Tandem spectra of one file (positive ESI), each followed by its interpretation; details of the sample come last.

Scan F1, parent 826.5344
146.9817;1, 184.0728;2, 203.1432;1, 219.1746;3 "C15H23O+", 621.4954;1, 643.4708;17, 767.4625;18 "C43H69NaO8P+", 808.5894;3, 826.5374;100 "C46H78NNaO8P+ precursor"
ID: Likely formula C46H78NO8P ([M+Na]+, ion C46H78NNaO8P+). Observed at 5.6 min.

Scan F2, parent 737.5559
146.9821;1, 184.0728;1, 554.4918;17, 678.4830;26 "C37H70NNaO6P+", 737.5555;100 "C40H79N2NaO6P+ precursor"
ID: Likely formula C40H79N2O6P ([M+Na]+, ion C40H79N2NaO6P+). Observed at 5.6 min.

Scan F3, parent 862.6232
184.0744;2, 252.2696;3 "C17H34N+", 264.2693;37 "C18H34N+", 282.2801;5 "C18H36NO+", 490.4994;3 "C33H64NO+", 502.4984;15 "C34H64NO+", 504.5158;2, 520.5098;98 "C34H66NO2+", 538.5189;16 "C34H68NO3+", 682.5627;6 "C40H76NO7+", 700.5721;2 "C40H78NO8+", 844.6168;100 "C46H86NO12+", 862.6263;67 "C46H88NO13+ precursor"
ID: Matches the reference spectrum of Hex2Cer 18:1;O2/16:0: C46H87NO13, ion [M+H]+. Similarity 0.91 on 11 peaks. Observed at 5.9 min.

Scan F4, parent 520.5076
67.0575;1, 69.0702;1, 184.0770;1, 252.2693;7 "C17H34N+", 256.2664;5, 264.2689;96 "C18H34N+", 280.2719;1, 282.2769;14, 490.4725;2, 490.5146;3, 502.4947;23, 520.5072;100 "C34H66NO2+ precursor"
ID: The ion is C34H66NO2+. Observed at 5.9 min.

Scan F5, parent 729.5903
86.0989;3, 125.0006;7 "C2H6O4P+", 166.0628;1, 184.0741;100 "C5H15NO4P+", 184.8553;1, 711.5793;8 "C41H80N2O5P+", 727.2786;6, 729.5900;83 "C41H82N2O6P+ precursor"
ID: Level 3: SM 36:2;O2 | C41H81N2O6P | [M+H]+. Observed at 5.9 min.

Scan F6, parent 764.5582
125.0026;1, 184.0735;22 "C5H15NO4P+", 337.2736;2 "C21H37O3+", 526.3253;1, 579.5352;1, 623.5026;27, 706.5398;5, 748.5927;1, 762.1394;2, 764.5570;100 "C44H79NO7P+ precursor"
ID: ether phosphatidylcholine; PC O-36:6; C44H78NO7P; [M+H]+. Observed at 6.0 min.

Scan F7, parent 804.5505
146.9826;1 "C2H5NaO4P+", 184.0734;4, 599.4969;2, 621.4844;10, 745.4761;11 "C41H71NaO8P+", 801.9631;1, 802.0199;1, 804.5530;100 "C44H80NNaO8P+ precursor"
ID: Likely formula C44H80NO8P ([M+Na]+, ion C44H80NNaO8P+). Observed at 6.0 min.

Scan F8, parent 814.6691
125.0002;12 "C2H6O4P+", 125.9962;2, 166.0647;6 "C12H8N+", 183.9822;2, 184.0736;100 "C5H15NO4P+", 185.0764;39, 478.3257;3, 479.3335;5, 496.3387;5 "C24H51NO7P+", 497.3329;3, 550.3298;4, 551.3343;3, 624.5210;6, 631.5213;3, 673.5173;3, 806.5584;3, 806.5895;2, 807.5729;92
ID: The ion is best explained as C47H93NO7P+. Observed at 6.0 min.

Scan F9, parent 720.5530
86.0987;1, 125.0014;2, 166.0653;1, 184.0738;59 "C5H15NO4P+", 185.0764;12, 186.0787;8, 187.0806;1, 718.2667;1, 718.3054;1, 720.5552;100 "C39H79NO8P+ precursor"
ID: Fragments are those of a phosphatidylcholine. Mass fits PC 31:0, C39H78NO8P, as [M+H]+. Observed at 6.1 min.

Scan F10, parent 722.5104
119.0866;1, 131.0841;1, 133.1036;1, 145.1024;1, 185.1313;1, 201.1633;1, 266.2824;3, 267.2118;1, 279.2687;2, 358.1747;1, 359.2586;48 "C23H35O3+", 364.2612;26 "C18H39NO4P+", 438.3029;2, 482.2708;4, 581.4927;14 "C39H65O3+", 704.5026;3 "C41H71NO6P+", 720.2454;2, 722.5143;100 "C41H73NO7P+ precursor"
ID: Likely formula C41H72NO7P ([M+H]+, ion C41H73NO7P+). Observed at 6.3 min.

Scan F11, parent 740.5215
184.0727;2, 269.2244;1, 313.2736;11 "C19H37O3+", 330.2793;1, 575.4993;2, 599.5021;100 "C39H67O4+", 740.5217;70 "C41H75NO8P+ precursor"
ID: phosphatidylethanolamine; PE 36:4; C41H74NO8P; [M+H]+. Observed at 6.4 min.

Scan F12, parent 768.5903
86.0991;1, 125.0010;3 "C2H6O4P+", 166.0632;1, 184.0743;54 "C5H15NO4P+", 482.3602;1, 627.5264;1, 766.1511;5, 768.5887;100 "C44H83NO7P+ precursor"
ID: [M+H]+ of PC O-36:4, C44H82NO7P (rule-based lipid annotation). Observed at 6.6 min.

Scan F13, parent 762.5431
86.0983;2, 125.0001;5 "C2H6O4P+", 184.0734;100 "C5H15NO4P+", 185.0761;43, 186.0775;19, 497.3412;1, 760.1678;9
ID: [M+H]+ of PC O-36:7, C44H76NO7P (rule-based lipid annotation). Observed at 6.7 min.

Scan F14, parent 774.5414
184.0744;2, 292.3002;2, 305.2840;1, 384.0597;1, 385.2739;51, 390.2768;23 "C20H41NO4P+", 446.3049;1, 464.3135;1, 508.2794;3, 633.5231;11, 756.5344;2, 772.1095;1, 774.5436;100 "C45H77NO7P+ precursor"
ID: Likely formula C45H76NO7P ([M+H]+, ion C45H77NO7P+). Observed at 6.7 min.

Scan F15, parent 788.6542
86.0985;2, 125.0007;5 "C2H6O4P+", 184.0741;100 "C5H15NO4P+", 185.0767;36, 186.0777;14, 786.1040;7, 786.5970;3
ID: ether phosphatidylcholine; PC O-37:1; C45H90NO7P; [M+H]+. Observed at 6.8 min.

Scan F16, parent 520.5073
236.2364;19, 250.2498;1, 252.2669;2, 256.2614;1, 264.2691;100 "C18H34N+", 264.9910;2, 282.2763;13, 282.2948;3, 502.4966;16 "C34H64NO+", 520.5091;95 "C34H66NO2+ precursor"
ID: Lipid: Cer 18:1;O2/16:0 (C34H67NO3, [M+H-H2O]+). Observed at 6.8 min.

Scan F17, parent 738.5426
119.0870;1, 147.1224;1, 184.0735;4 "C5H15NO4P+", 203.1806;2 "C15H23+", 269.2287;2, 280.2997;2 "C19H38N+", 293.2856;2 "C20H37O+", 361.2737;43 "C23H37O3+", 378.2761;25 "C19H41NO4P+", 434.3027;1, 452.3182;2, 484.2831;4 "C25H43NO6P+", 579.5161;1, 597.5215;9, 720.5369;2 "C42H75NO6P+", 736.1957;2, 736.2352;1, 738.5414;100 "C42H77NO7P+ precursor"
ID: The ion is C42H77NO7P+. Observed at 6.9 min.

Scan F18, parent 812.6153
86.0985;1, 125.0004;3 "C2H6O4P+", 166.0630;1, 184.0739;34 "C5H15NO4P+", 184.8557;1, 524.3712;2 "C26H55NO7P+", 528.3437;1, 629.5508;1, 810.0389;6, 812.6161;100 "C46H87NO8P+ precursor"
ID: [M+H]+ of PC 38:3, C46H86NO8P (rule-based lipid annotation). Observed at 7.0 min.

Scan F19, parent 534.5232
252.2692;11 "C17H34N+", 264.2692;100 "C18H34N+", 270.2786;2, 282.2798;15 "C18H36NO+", 504.5161;4, 516.5133;13 "C35H66NO+", 532.8515;1, 534.5252;84 "C35H68NO2+ precursor"
ID: The ion is C35H68NO2+. Observed at 7.1 min.

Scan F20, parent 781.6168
184.0754;1, 385.2720;1, 576.5712;1, 579.5337;1, 598.5546;15, 722.5461;28 "C40H78NNaO6P+", 779.1413;1, 781.6190;100 "C43H87N2NaO6P+ precursor"
ID: Likely formula C43H87N2O6P ([M+Na]+, ion C43H87N2NaO6P+). Observed at 7.2 min.

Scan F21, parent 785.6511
86.0989;1, 125.0010;3 "C2H6O4P+", 184.0743;67 "C5H15NO4P+", 726.5119;1, 767.6395;6, 783.1625;5, 785.6528;100 "C45H90N2O6P+ precursor"
ID: Level 3: SM 40:2;O2 | C45H89N2O6P | [M+H]+. Observed at 7.2 min.

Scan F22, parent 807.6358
124.9999;1, 166.0624;1, 184.0735;11, 185.0776;1, 504.3471;2 "C26H51NO6P+", 506.3608;1, 524.3699;1, 584.5821;1, 605.5436;2, 624.5670;16, 668.2980;1, 748.5608;24 "C42H80NNaO6P+", 788.6087;7, 789.6355;1, 805.0051;1, 805.0761;1, 807.6317;100 "C45H89N2NaO6P+ precursor"
ID: Lipid SM 40:2;O2 (C45H89N2O6P, [M+Na]+); chains and positions are not fixed. Observed at 7.2 min.

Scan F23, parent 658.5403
119.0884;5, 121.1001;7, 135.1147;5, 201.1757;10, 247.2453;5, 267.2078;5, 285.2341;9, 287.2343;6, 337.2745;54 "C21H37O3+", 337.3037;6, 339.2887;100 "C21H39O3+", 359.2578;20 "C23H35O3+", 361.2703;5, 361.2953;6 "C20H41O5+", 623.5015;44 "C41H67O4+", 641.5072;51, 641.5365;5, 658.5390;77 "C41H72NO5+ precursor"
ID: Level 3: DG 38:6 | C41H68O5 | [M+NH4]+. Sum composition; the individual chains are not resolved. Observed at 7.3 min.

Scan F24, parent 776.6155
184.0735;32 "C5H15NO4P+", 185.0755;3, 186.0783;2, 385.2733;7, 392.2921;3 "C20H43NO4P+", 635.5352;2, 635.5700;1, 733.5143;2, 733.5438;1, 774.1626;2, 776.6201;100 "C43H87NO8P+ precursor"
ID: [M+H]+ of PC 35:0, C43H86NO8P (rule-based lipid annotation). Only the total of carbons and double bonds is known. Observed at 7.4 min.

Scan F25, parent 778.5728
184.0752;1 "C12H10NO+", 294.3127;1, 307.2992;1, 361.2740;10 "C23H37O3+", 387.2892;19 "C25H39O3+", 389.3073;1, 392.2928;8 "C20H43NO4P+", 418.3090;8 "C22H45NO4P+", 484.2830;1 "C25H43NO6P+", 510.2968;1 "C27H45NO6P+", 637.5550;9, 760.5682;1 "C45H79NO6P+", 761.2945;1, 776.1004;1, 778.5728;100 "C45H81NO7P+ precursor"
ID: The ion is C45H81NO7P+. Observed at 7.4 min.

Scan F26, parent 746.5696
184.0737;13 "C5H15NO4P+", 605.5491;100 "C39H73O4+"
ID: The ion is C41H81NO8P+. Observed at 7.4 min.

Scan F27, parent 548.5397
224.2358;2, 236.2367;39 "C16H30N+", 252.2669;1, 254.2497;11, 264.2689;21 "C18H34N+", 264.2965;1, 282.2743;5, 530.5317;8 "C36H68NO+", 548.5409;100 "C36H70NO2+ precursor"
ID: Cer 36:1;O2, C36H71NO3, [M+H-H2O]+; ceramide by its class-specific fragments. Observed at 7.5 min.

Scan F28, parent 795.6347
184.0726;1, 612.5673;13, 736.5592;25 "C41H80NNaO6P+", 795.6321;100 "C44H89N2NaO6P+ precursor"
ID: Likely formula C44H89N2O6P ([M+Na]+, ion C44H89N2NaO6P+). Observed at 7.5 min.

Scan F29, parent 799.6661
86.0983;1, 125.0004;3 "C2H6O4P+", 184.0739;58 "C5H15NO4P+", 781.6584;5 "C46H90N2O5P+", 797.1306;6, 799.6682;100 "C46H92N2O6P+ precursor"
ID: sphingomyelin; SM 41:2;O2; C46H91N2O6P; [M+H]+. Observed at 7.5 min.

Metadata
Organism or sample type: Homo sapiens
Study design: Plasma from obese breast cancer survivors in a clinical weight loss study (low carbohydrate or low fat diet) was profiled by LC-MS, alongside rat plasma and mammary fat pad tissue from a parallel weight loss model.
Material: plasma
Method: QTOF positive mode
Data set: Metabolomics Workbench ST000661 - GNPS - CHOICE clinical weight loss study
